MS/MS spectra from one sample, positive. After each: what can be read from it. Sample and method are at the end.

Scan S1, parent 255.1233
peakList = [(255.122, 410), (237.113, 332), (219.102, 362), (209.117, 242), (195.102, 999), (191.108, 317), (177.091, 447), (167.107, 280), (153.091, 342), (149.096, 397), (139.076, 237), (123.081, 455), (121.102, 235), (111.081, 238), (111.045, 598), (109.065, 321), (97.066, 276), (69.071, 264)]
Ion C13H19O5+, likely [M+H]+ of C13H18O5; structure open. Estimated probability 0.84. Elutes at 614 s.

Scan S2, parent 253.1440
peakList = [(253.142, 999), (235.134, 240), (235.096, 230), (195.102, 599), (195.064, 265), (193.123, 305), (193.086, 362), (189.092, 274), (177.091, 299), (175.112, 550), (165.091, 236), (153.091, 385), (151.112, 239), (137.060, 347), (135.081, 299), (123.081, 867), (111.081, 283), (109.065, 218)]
No annotation. Elutes at 615 s.

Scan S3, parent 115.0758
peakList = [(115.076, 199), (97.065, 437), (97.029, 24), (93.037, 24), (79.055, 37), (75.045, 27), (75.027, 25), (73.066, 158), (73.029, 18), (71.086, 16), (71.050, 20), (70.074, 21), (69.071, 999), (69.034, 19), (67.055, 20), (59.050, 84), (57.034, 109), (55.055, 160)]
Ion formula C6H11O2+; adduct and structure open. Class: Lactones. Estimated probability 1.00. Elutes at 615 s.

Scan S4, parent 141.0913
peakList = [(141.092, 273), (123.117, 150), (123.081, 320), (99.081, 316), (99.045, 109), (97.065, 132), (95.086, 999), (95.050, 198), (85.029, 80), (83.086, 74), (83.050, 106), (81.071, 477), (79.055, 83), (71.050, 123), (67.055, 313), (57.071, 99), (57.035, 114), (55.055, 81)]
Ion formula C8H13O2+; adduct and structure open. Estimated probability 1.00. Elutes at 615 s.

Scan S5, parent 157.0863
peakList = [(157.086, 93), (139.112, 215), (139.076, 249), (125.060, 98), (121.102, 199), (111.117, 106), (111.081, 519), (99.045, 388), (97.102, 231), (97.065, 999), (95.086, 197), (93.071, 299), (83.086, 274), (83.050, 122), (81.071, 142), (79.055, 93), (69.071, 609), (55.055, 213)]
Ion formula C8H13O3+; adduct and structure open. Estimated probability 1.00. Elutes at 615 s.

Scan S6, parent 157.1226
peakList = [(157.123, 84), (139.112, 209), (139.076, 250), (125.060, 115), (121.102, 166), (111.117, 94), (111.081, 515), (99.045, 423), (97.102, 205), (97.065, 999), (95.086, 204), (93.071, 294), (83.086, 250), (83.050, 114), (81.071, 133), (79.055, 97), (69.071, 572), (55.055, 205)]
Ion formula C9H17O2+; adduct and structure open. Estimated probability 1.00. Elutes at 616 s.

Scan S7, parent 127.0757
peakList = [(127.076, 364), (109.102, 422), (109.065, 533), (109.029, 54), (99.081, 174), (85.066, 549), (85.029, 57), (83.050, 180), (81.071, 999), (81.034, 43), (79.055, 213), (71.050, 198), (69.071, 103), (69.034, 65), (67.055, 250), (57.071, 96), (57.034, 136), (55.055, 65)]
Ion formula C7H11O2+; adduct and structure open. Estimated probability 1.00. Elutes at 616 s.

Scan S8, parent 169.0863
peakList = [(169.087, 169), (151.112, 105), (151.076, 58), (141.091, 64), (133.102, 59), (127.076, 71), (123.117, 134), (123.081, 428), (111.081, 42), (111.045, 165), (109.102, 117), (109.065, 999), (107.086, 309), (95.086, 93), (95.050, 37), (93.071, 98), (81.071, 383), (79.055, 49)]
Ion formula C9H13O3+; adduct and structure open. Estimated probability 0.99. Elutes at 617 s.

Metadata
Source given for the study: C57BL/6
MS platform: Q-Exactive
Preparation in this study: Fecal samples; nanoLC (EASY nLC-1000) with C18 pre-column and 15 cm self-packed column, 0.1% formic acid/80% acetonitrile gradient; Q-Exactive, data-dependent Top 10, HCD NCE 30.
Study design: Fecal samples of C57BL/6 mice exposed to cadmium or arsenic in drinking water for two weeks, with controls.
Run details: method: nanoLC Q-Exactive positive DDA
Data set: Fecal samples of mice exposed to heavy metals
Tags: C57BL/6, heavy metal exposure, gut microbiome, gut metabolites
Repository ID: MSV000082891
